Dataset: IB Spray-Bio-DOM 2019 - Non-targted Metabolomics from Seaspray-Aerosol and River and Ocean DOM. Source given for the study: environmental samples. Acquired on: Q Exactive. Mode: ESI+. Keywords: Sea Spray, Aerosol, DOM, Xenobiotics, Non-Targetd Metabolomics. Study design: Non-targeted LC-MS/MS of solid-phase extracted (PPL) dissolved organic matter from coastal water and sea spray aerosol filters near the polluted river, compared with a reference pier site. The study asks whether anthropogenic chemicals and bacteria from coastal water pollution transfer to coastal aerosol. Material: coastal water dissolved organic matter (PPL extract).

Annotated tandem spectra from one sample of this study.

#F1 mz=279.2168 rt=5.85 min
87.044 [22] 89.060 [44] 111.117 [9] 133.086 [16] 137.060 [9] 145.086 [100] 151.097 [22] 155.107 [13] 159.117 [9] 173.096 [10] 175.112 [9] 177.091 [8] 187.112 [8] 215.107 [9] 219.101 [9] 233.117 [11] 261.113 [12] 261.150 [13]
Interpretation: Ion C14H31O5+, likely [M+H]+ of C14H30O5; structure open.
Fragment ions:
m/z 151.097 C6H15O4+ (C8H16O lost)
m/z 145.086 C7H13O3+ (C7H18O2 lost)
m/z 111.117 C8H15+ (C6H16O5 lost)
m/z 89.060 C4H9O2+ (C10H22O3 lost)
m/z 87.044 C4H7O2+ (C10H24O3 lost)

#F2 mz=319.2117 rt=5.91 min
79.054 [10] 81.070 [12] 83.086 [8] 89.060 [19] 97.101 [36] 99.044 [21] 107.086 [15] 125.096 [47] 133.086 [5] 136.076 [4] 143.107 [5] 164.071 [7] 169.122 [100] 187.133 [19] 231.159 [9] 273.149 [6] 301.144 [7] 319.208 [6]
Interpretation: The ion is C16H31O6+.
Fragment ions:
m/z 231.159 C12H23O4+ (C4H8O2 lost)
m/z 187.133 C10H19O3+ (C6H12O3 lost)
m/z 169.122 C10H17O2+ (C6H14O4 lost)
m/z 143.107 C8H15O2+ (C8H16O4 lost)
m/z 125.096 C8H13O+ (C8H18O5 lost)
m/z 107.086 C8H11+
m/z 99.044 C5H7O2+
m/z 97.101 C7H13+
m/z 89.060 C4H9O2+
m/z 83.086 C6H11+
m/z 81.070 C6H9+
m/z 79.054 C6H7+

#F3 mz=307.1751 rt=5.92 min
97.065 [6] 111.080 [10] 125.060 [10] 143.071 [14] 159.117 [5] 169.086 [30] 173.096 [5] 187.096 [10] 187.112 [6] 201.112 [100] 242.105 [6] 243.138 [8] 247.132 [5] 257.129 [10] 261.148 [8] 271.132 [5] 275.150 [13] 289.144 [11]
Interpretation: Ion C14H27O7+, likely [M+H]+ of C14H26O7; structure open.
Fragment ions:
m/z 201.112 C10H17O4+ (C4H10O3 lost)
m/z 187.112 C13H15O+ (CH12O6 lost)
m/z 187.096 C9H15O4+ (C5H12O3 lost)
m/z 173.096 C12H13O+ (C2H14O6 lost)
m/z 159.117 C12H15+ (C2H12O7 lost)
m/z 143.071 C7H11O3+ (C7H16O4 lost)
m/z 125.060 C7H9O2+ (C7H18O5 lost)
m/z 111.080 C7H11O+ (C7H16O6 lost)
m/z 97.065 C6H9O+

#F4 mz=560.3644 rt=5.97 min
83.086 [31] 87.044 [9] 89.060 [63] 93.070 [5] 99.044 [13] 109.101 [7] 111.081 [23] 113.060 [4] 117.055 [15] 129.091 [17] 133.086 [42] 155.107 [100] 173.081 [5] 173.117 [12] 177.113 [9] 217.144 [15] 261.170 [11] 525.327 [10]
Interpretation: Ion C25H54NO12+, likely [M+NH4]+ of C25H50O12; structure open.
Fragment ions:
m/z 525.327 C25H49O11+ (H2O + NH3 lost)
m/z 261.170 C13H25O5+
m/z 217.144 C11H21O4+
m/z 177.113 C8H17O4+
m/z 173.117 C9H17O3+
m/z 173.081 C8H13O4+
m/z 155.107 C9H15O2+
m/z 129.091 C7H13O2+
m/z 117.055 C5H9O3+
m/z 111.081 C7H11O+
m/z 109.101 C8H13+
m/z 99.044 C5H7O2+
m/z 93.070 C7H9+
m/z 89.060 C4H9O2+
m/z 87.044 C4H7O2+
m/z 83.086 C6H11+

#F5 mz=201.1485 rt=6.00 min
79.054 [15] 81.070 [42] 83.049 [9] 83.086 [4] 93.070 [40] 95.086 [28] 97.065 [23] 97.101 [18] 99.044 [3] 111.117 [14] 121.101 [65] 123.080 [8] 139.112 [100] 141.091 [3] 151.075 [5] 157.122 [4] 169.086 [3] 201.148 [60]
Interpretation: The ion is C11H21O3+.
Fragment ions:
m/z 201.148 precursor
m/z 157.122 C9H17O2+ (C2H4O lost)
m/z 139.112 C9H15O+ (C2H6O2 lost)
m/z 123.080 C8H11O+ (C3H10O2 lost)
m/z 121.101 C9H13+ (C2H8O3 lost)
m/z 111.117 C8H15+ (C3H6O3 lost)
m/z 97.101 C7H13+ (C4H8O3 lost)
m/z 97.065 C6H9O+ (C5H12O2 lost)
m/z 95.086 C7H11+ (C4H10O3 lost)
m/z 93.070 C7H9+ (C4H12O3 lost)
m/z 83.049 C5H7O+ (C6H14O2 lost)
m/z 81.070 C6H9+ (C5H12O3 lost)
m/z 79.054 C6H7+ (C5H14O3 lost)

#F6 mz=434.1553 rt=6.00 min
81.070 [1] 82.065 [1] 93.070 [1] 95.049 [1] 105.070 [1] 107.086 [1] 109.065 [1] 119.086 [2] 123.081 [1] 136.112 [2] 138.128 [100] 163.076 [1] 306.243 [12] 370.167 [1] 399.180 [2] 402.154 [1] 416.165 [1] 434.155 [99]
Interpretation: Unknown.

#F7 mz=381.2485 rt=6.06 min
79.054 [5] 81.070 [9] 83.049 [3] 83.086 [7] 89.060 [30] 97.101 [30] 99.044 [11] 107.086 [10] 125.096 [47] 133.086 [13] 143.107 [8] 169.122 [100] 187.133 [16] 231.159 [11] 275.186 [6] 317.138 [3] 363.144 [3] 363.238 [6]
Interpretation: Ion C18H37O8+, likely [M+H]+ of C18H36O8; structure open. Class: Fatty Acyls.
Fragment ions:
m/z 363.238 C18H35O7+ (H2O lost)
m/z 275.186 C14H27O5+ (C4H10O3 lost)
m/z 231.159 C12H23O4+ (C6H14O4 lost)
m/z 187.133 C10H19O3+ (C8H18O5 lost)
m/z 169.122 C10H17O2+
m/z 143.107 C8H15O2+
m/z 125.096 C8H13O+
m/z 107.086 C8H11+
m/z 99.044 C5H7O2+
m/z 97.101 C7H13+
m/z 89.060 C4H9O2+
m/z 83.086 C6H11+
m/z 81.070 C6H9+
m/z 79.054 C6H7+

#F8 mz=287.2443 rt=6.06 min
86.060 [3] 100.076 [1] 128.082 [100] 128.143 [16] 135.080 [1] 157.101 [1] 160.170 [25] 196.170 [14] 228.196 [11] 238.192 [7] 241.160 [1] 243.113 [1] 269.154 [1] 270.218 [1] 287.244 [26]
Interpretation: Ion C14H31N4O2+, likely [M+H]+ of C14H30N4O2; structure open.
Fragment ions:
m/z 287.244 precursor
m/z 238.192 C13H24N3O+ (CH7NO lost)
m/z 228.196 C13H26NO2+ (CH5N3 lost)
m/z 196.170 C12H22NO+ (C2H9N3O lost)
m/z 160.170 C9H22NO+ (C5H9N3O lost)
m/z 128.143 C8H18N+ (C6H13N3O2 lost)
m/z 128.082 C5H10N3O+ (C9H21NO lost)

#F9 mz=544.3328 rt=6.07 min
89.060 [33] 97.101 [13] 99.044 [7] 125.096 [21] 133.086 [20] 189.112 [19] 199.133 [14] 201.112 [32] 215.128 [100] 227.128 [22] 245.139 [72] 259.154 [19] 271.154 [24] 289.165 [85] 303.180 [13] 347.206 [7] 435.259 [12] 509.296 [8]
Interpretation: Ion C24H50NO12+, likely [M+NH4]+ of C24H46O12; structure open.
Chance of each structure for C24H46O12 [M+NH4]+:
0.12 O=C(CCCCCCCC(=O)OCC(O)CO)OCCOCCOCCOCCOCCOCCO (in silico)
0.88 something else
Fragment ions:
m/z 509.296 C24H45O11+ (H2O + NH3 lost)
m/z 435.259 C21H39O9+ (C3H11NO3 lost)
m/z 289.165 C14H25O6+
m/z 271.154 C14H23O5+
m/z 259.154 C13H23O5+
m/z 245.139 C12H21O5+
m/z 227.128 C12H19O4+
m/z 215.128 C11H19O4+
m/z 201.112 C10H17O4+
m/z 199.133 C11H19O3+
m/z 189.112 C9H17O4+
m/z 125.096 C8H13O+
m/z 99.044 C5H7O2+
m/z 97.101 C7H13+
m/z 89.060 C4H9O2+

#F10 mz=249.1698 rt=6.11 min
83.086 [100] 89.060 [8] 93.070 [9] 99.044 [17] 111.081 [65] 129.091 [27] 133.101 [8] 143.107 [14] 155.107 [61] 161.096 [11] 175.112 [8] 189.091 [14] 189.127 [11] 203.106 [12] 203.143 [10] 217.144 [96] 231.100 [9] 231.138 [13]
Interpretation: Ion C12H25O5+, likely [M+H]+ of C12H24O5; structure open.
Fragment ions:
m/z 217.144 C11H21O4+ (CH4O lost)
m/z 161.096 C11H13O+ (CH12O4 lost)
m/z 155.107 C9H15O2+ (C3H10O3 lost)
m/z 143.107 C8H15O2+ (C4H10O3 lost)
m/z 129.091 C7H13O2+ (C5H12O3 lost)
m/z 111.081 C7H11O+ (C5H14O4 lost)
m/z 99.044 C5H7O2+ (C7H18O3 lost)
m/z 93.070 C7H9+ (C5H16O5 lost)
m/z 89.060 C4H9O2+ (C8H16O3 lost)
m/z 83.086 C6H11+ (C6H14O5 lost)

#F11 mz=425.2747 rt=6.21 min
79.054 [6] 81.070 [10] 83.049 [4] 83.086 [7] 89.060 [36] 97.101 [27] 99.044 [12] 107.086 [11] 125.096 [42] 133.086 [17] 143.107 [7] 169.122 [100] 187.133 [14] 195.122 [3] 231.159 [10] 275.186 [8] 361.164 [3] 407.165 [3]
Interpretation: Ion C20H41O9+, likely [M+H]+ of C20H40O9; structure open.
Fragment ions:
m/z 275.186 C14H27O5+ (C6H14O4 lost)
m/z 231.159 C12H23O4+ (C8H18O5 lost)
m/z 187.133 C10H19O3+
m/z 169.122 C10H17O2+
m/z 143.107 C8H15O2+
m/z 125.096 C8H13O+
m/z 107.086 C8H11+
m/z 99.044 C5H7O2+
m/z 97.101 C7H13+
m/z 89.060 C4H9O2+
m/z 83.086 C6H11+
m/z 81.070 C6H9+
m/z 79.054 C6H7+

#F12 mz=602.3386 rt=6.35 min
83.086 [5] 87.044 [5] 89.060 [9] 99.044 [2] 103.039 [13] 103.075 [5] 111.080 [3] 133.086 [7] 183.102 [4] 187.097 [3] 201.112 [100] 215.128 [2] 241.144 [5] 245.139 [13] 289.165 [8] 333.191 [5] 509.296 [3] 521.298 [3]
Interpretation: Ion C26H52NO14+, likely [M+NH4]+ of C26H48O14; structure open.
Chance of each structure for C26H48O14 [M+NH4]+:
0.16 O=C(O)CCCCCCC(=O)OCCOCCOCCOCCOCCOCCOCCOCCOCC(=O)O (in silico)
0.84 something else
Fragment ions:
m/z 333.191 C16H29O7+
m/z 289.165 C14H25O6+
m/z 245.139 C12H21O5+
m/z 241.144 C13H21O4+
m/z 201.112 C10H17O4+
m/z 103.075 C5H11O2+
m/z 103.039 C4H7O3+
m/z 89.060 C4H9O2+
m/z 87.044 C4H7O2+
m/z 83.086 C6H11+

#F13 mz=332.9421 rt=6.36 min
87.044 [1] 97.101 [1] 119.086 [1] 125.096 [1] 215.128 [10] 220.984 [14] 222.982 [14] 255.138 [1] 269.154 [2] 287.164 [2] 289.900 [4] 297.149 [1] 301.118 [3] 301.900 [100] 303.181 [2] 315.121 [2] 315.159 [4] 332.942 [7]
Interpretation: Unassigned.

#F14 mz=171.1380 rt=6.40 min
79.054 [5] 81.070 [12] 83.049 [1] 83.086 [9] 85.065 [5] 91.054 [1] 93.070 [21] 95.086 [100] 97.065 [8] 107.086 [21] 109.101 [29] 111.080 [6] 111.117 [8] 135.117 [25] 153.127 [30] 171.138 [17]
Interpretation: Ion C10H19O2+, likely [M+H]+ of C10H18O2; structure open.
Chance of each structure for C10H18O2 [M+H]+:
0.11 3-propan-2-ylheptane-2,6-dione, CC(=O)CCC(C(C)=O)C(C)C
0.08 delta-Decalactone, CCCCCC1CCCC(=O)O1
0.04 decane-2,9-dione, CC(=O)CCCCCCC(C)=O
0.77 something else
Fragment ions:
m/z 171.138 precursor
m/z 153.127 C10H17O+ (H2O lost)
m/z 135.117 C10H15+ (2 H2O lost)
m/z 111.117 C8H15+ (C2H4O2 lost)
m/z 111.080 C7H11O+ (C3H8O lost)
m/z 109.101 C8H13+ (C2H6O2 lost)
m/z 107.086 C8H11+ (C2H8O2 lost)
m/z 97.065 C6H9O+ (C4H10O lost)
m/z 95.086 C7H11+ (C3H8O2 lost)
m/z 93.070 C7H9+ (C3H10O2 lost)
m/z 85.065 C5H9O+ (C5H10O lost)
m/z 83.086 C6H11+ (C4H8O2 lost)
m/z 81.070 C6H9+ (C4H10O2 lost)
m/z 79.054 C6H7+ (C4H12O2 lost)

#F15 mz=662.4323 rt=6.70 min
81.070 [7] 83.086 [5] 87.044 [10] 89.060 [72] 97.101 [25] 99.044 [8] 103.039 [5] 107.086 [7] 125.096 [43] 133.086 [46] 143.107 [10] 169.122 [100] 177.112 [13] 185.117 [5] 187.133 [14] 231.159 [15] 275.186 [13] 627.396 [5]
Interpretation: Ion C30H64NO14+, likely [M+NH4]+ of C30H60O14; structure open.
Fragment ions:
m/z 627.396 C30H59O13+ (H2O + NH3 lost)
m/z 275.186 C14H27O5+
m/z 231.159 C12H23O4+
m/z 187.133 C10H19O3+
m/z 185.117 C10H17O3+
m/z 177.112 C8H17O4+
m/z 169.122 C10H17O2+
m/z 143.107 C8H15O2+
m/z 125.096 C8H13O+
m/z 107.086 C8H11+
m/z 103.039 C4H7O3+
m/z 99.044 C5H7O2+
m/z 97.101 C7H13+
m/z 89.060 C4H9O2+
m/z 87.044 C4H7O2+
m/z 83.086 C6H11+
m/z 81.070 C6H9+

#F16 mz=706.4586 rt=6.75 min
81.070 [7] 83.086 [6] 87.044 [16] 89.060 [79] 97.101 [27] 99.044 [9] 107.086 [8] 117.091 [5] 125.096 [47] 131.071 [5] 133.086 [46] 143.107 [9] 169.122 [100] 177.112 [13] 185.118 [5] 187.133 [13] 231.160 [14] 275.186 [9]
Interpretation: Ion C32H68NO15+, likely [M+NH4]+ of C32H64O15; structure open.
Fragment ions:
m/z 275.186 C14H27O5+
m/z 231.160 C12H23O4+
m/z 187.133 C10H19O3+
m/z 185.118 C10H17O3+
m/z 177.112 C8H17O4+
m/z 169.122 C10H17O2+
m/z 143.107 C8H15O2+
m/z 131.071 C6H11O3+
m/z 125.096 C8H13O+
m/z 117.091 C6H13O2+
m/z 107.086 C8H11+
m/z 99.044 C5H7O2+
m/z 97.101 C7H13+
m/z 89.060 C4H9O2+
m/z 87.044 C4H7O2+
m/z 83.086 C6H11+
m/z 81.070 C6H9+

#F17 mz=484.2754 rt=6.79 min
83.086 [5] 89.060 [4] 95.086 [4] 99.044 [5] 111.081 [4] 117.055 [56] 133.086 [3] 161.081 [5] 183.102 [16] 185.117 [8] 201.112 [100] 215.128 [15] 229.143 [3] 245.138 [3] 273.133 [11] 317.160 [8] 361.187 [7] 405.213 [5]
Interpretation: Ion C21H42NO11+, likely [M+NH4]+ of C21H38O11; structure open.
Fragment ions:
m/z 405.213 C19H33O9+ (C2H9NO2 lost)
m/z 215.128 C11H19O4+
m/z 201.112 C10H17O4+
m/z 185.117 C10H17O3+
m/z 183.102 C10H15O3+
m/z 161.081 C7H13O4+
m/z 117.055 C5H9O3+
m/z 99.044 C5H7O2+
m/z 89.060 C4H9O2+
m/z 83.086 C6H11+

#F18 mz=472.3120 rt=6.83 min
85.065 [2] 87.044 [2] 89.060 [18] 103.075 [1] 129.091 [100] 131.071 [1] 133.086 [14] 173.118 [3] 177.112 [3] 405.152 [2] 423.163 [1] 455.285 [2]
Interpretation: Ion C21H46NO10+, likely [M+NH4]+ of C21H42O10; structure open.
Fragment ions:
m/z 129.091 C7H13O2+
m/z 89.060 C4H9O2+

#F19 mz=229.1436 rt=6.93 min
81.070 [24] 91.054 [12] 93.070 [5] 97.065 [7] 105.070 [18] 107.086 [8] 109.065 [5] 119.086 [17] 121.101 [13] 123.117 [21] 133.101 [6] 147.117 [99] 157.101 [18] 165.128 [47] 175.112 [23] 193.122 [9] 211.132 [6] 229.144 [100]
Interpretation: C12H20O4, [M+H]+: FA 12:2;O2 or an isomer (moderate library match).
Fragment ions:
m/z 229.144 precursor
m/z 193.122 C12H17O2+ (2 H2O lost)
m/z 175.112 C12H15O+ (3 H2O lost)
m/z 165.128 C11H17O+ (CH2O2 + H2O lost)
m/z 157.101 C12H13+ (H8O4 lost)
m/z 147.117 C11H15+ (CH6O4 lost)
m/z 123.117 C9H15+ (C3H6O4 lost)
m/z 121.101 C9H13+ (C3H8O4 lost)
m/z 119.086 C9H11+ (C3H10O4 lost)
m/z 109.065 C7H9O+ (C5H12O3 lost)
m/z 107.086 C8H11+ (C4H10O4 lost)
m/z 105.070 C8H9+ (C4H12O4 lost)
m/z 97.065 C6H9O+ (C6H12O3 lost)
m/z 93.070 C7H9+ (C5H12O4 lost)
m/z 91.054 C7H7+ (C5H14O4 lost)
m/z 81.070 C6H9+ (C6H12O4 lost)

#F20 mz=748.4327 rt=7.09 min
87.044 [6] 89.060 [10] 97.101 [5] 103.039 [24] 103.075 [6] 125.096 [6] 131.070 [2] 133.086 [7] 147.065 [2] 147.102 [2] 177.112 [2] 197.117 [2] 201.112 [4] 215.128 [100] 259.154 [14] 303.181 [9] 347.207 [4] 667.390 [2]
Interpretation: Ion C33H66NO17+, likely [M+NH4]+ of C33H62O17; structure open.
Chance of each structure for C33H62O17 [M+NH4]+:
0.21 O=C(O)CCCCCCCC(=O)OCCOCCOCCOCCOCCOCCOCCOCCOCCOCCOCCOCC(=O)O (in silico)
0.79 something else
Fragment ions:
m/z 347.207 C17H31O7+
m/z 303.181 C15H27O6+
m/z 259.154 C13H23O5+
m/z 215.128 C11H19O4+
m/z 201.112 C10H17O4+
m/z 125.096 C8H13O+
m/z 103.075 C5H11O2+
m/z 103.039 C4H7O3+
m/z 97.101 C7H13+
m/z 89.060 C4H9O2+
m/z 87.044 C4H7O2+

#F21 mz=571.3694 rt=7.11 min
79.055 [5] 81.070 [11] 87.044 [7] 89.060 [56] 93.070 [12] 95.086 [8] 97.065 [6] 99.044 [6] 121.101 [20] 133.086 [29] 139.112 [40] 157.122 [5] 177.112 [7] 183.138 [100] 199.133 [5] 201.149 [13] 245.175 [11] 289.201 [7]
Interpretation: The ion is C27H55O12+.
Fragment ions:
m/z 289.201 C15H29O5+
m/z 245.175 C13H25O4+
m/z 201.149 C11H21O3+
m/z 199.133 C11H19O3+
m/z 183.138 C11H19O2+
m/z 177.112 C8H17O4+
m/z 157.122 C9H17O2+
m/z 139.112 C9H15O+
m/z 121.101 C9H13+
m/z 99.044 C5H7O2+
m/z 97.065 C6H9O+
m/z 95.086 C7H11+
m/z 93.070 C7H9+
m/z 89.060 C4H9O2+
m/z 87.044 C4H7O2+
m/z 81.070 C6H9+
m/z 79.055 C6H7+

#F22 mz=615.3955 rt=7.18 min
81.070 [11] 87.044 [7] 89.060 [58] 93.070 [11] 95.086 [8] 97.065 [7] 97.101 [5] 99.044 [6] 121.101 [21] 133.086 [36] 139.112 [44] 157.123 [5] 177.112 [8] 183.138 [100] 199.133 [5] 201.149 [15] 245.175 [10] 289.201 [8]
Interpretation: The ion is C29H59O13+.
Fragment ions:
m/z 289.201 C15H29O5+
m/z 245.175 C13H25O4+
m/z 201.149 C11H21O3+
m/z 199.133 C11H19O3+
m/z 183.138 C11H19O2+
m/z 177.112 C8H17O4+
m/z 157.123 C9H17O2+
m/z 139.112 C9H15O+
m/z 121.101 C9H13+
m/z 99.044 C5H7O2+
m/z 97.101 C7H13+
m/z 97.065 C6H9O+
m/z 95.086 C7H11+
m/z 93.070 C7H9+
m/z 89.060 C4H9O2+
m/z 87.044 C4H7O2+
m/z 81.070 C6H9+

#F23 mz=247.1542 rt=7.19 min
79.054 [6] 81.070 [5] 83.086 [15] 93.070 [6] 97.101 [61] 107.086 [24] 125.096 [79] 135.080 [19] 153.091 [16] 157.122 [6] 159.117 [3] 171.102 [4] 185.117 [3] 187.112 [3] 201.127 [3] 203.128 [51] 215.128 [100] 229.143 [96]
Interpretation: Ion C12H23O5+, likely [M+H]+ of C12H22O5; structure open.
Chance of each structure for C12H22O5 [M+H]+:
0.16 9-(3-hydroxypropoxy)-9-oxononanoic acid, O=C(O)CCCCCCCC(=O)OCCCO
0.12 COC(=O)CCCCCCCC(=O)OCCO (in silico)
0.09 9-(2-methoxyethoxy)-9-oxononanoic acid, COCCOC(=O)CCCCCCCC(=O)O
0.63 something else
Fragment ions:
m/z 229.143 C12H21O4+ (H2O lost)
m/z 215.128 C11H19O4+ (CH4O lost)
m/z 203.128 C10H19O4+ (C2H4O lost)
m/z 171.102 C9H15O3+ (C3H8O2 lost)
m/z 157.122 C9H17O2+ (C3H6O3 lost)
m/z 153.091 C9H13O2+ (C3H10O3 lost)
m/z 135.080 C9H11O+ (C3H12O4 lost)
m/z 125.096 C8H13O+ (C4H10O4 lost)
m/z 107.086 C8H11+ (C4H12O5 lost)
m/z 97.101 C7H13+ (C5H10O5 lost)
m/z 93.070 C7H9+ (C5H14O5 lost)
m/z 83.086 C6H11+ (C6H12O5 lost)
m/z 81.070 C6H9+ (C6H14O5 lost)
m/z 79.054 C6H7+ (C6H16O5 lost)

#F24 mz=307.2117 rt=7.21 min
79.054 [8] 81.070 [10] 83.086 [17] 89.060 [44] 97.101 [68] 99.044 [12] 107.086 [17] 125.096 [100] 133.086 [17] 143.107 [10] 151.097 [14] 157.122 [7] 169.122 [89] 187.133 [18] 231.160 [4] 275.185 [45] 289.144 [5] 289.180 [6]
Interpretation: Ion C15H31O6+, likely [M+H]+ of C15H30O6; structure open.
Chance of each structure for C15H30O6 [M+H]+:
0.07 COCCCCCCCC(=O)OCCOCCOCCO (in silico)
0.03 COC(=O)CCCCCCCOCCOCCOCCO (in silico)
0.90 something else
Fragment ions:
m/z 275.185 C14H27O5+ (CH4O lost)
m/z 231.160 C12H23O4+ (C3H8O2 lost)
m/z 187.133 C10H19O3+ (C5H12O3 lost)
m/z 157.122 C9H17O2+ (C6H14O4 lost)
m/z 151.097 C6H15O4+ (C9H16O2 lost)
m/z 143.107 C8H15O2+ (C7H16O4 lost)
m/z 125.096 C8H13O+ (C7H18O5 lost)
m/z 107.086 C8H11+
m/z 99.044 C5H7O2+
m/z 97.101 C7H13+
m/z 89.060 C4H9O2+
m/z 83.086 C6H11+
m/z 81.070 C6H9+
m/z 79.054 C6H7+

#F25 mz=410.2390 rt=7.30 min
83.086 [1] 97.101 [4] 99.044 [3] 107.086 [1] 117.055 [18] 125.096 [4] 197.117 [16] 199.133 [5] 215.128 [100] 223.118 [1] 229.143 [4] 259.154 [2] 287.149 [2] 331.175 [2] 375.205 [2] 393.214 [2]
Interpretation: Ion C18H36NO9+, likely [M+NH4]+ of C18H32O9; structure open.
Fragment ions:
m/z 229.143 C12H21O4+ (C6H15NO5 lost)
m/z 215.128 C11H19O4+ (C7H17NO5 lost)
m/z 199.133 C11H19O3+
m/z 197.117 C11H17O3+
m/z 125.096 C8H13O+
m/z 117.055 C5H9O3+

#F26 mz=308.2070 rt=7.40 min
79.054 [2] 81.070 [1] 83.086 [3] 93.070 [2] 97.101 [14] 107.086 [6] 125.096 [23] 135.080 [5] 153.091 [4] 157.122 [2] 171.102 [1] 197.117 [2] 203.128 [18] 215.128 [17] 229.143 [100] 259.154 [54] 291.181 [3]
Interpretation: Ion C14H30NO6+, likely [M+NH4]+ of C14H26O6; structure open.
Chance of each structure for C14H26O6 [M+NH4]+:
0.12 10-[2-(2-hydroxyethoxy)ethoxy]-10-oxodecanoic acid, O=C(O)CCCCCCCCC(=O)OCCOCCO
0.07 COC(=O)CCCCCCCC(=O)OCCOCCO (in silico)
0.81 something else
Fragment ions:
m/z 259.154 C13H23O5+ (CH7NO lost)
m/z 229.143 C12H21O4+ (C2H9NO2 lost)
m/z 215.128 C11H19O4+ (C3H11NO2 lost)
m/z 203.128 C10H19O4+ (C4H11NO2 lost)
m/z 153.091 C9H13O2+ (C5H17NO4 lost)
m/z 135.080 C9H11O+ (C5H19NO5 lost)
m/z 125.096 C8H13O+ (C6H17NO5 lost)
m/z 107.086 C8H11+
m/z 97.101 C7H13+

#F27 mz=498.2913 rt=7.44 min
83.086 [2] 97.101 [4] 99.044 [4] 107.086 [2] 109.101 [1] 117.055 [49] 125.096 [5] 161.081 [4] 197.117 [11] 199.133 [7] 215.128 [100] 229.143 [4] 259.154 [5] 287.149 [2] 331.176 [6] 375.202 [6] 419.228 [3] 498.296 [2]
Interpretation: Ion C22H44NO11+, likely [M+NH4]+ of C22H40O11; structure open.
Fragment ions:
m/z 498.296 precursor
m/z 259.154 C13H23O5+
m/z 215.128 C11H19O4+
m/z 199.133 C11H19O3+
m/z 197.117 C11H17O3+
m/z 161.081 C7H13O4+
m/z 125.096 C8H13O+
m/z 117.055 C5H9O3+
m/z 97.101 C7H13+

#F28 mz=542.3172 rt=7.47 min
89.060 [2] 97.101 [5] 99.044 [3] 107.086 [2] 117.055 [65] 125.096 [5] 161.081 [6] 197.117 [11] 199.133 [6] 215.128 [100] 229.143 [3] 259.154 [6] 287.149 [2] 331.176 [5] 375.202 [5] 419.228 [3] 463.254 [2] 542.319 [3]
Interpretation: Ion C24H48NO12+, likely [M+NH4]+ of C24H44O12; structure open.
Fragment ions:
m/z 542.319 precursor
m/z 259.154 C13H23O5+
m/z 215.128 C11H19O4+
m/z 199.133 C11H19O3+
m/z 197.117 C11H17O3+
m/z 161.081 C7H13O4+
m/z 125.096 C8H13O+
m/z 117.055 C5H9O3+
m/z 97.101 C7H13+

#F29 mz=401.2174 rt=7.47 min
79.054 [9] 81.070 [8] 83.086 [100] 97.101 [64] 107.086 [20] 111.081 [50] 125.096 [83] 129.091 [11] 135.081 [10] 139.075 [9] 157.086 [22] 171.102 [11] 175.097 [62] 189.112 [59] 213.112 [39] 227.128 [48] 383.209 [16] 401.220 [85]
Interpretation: No confident match or formula.
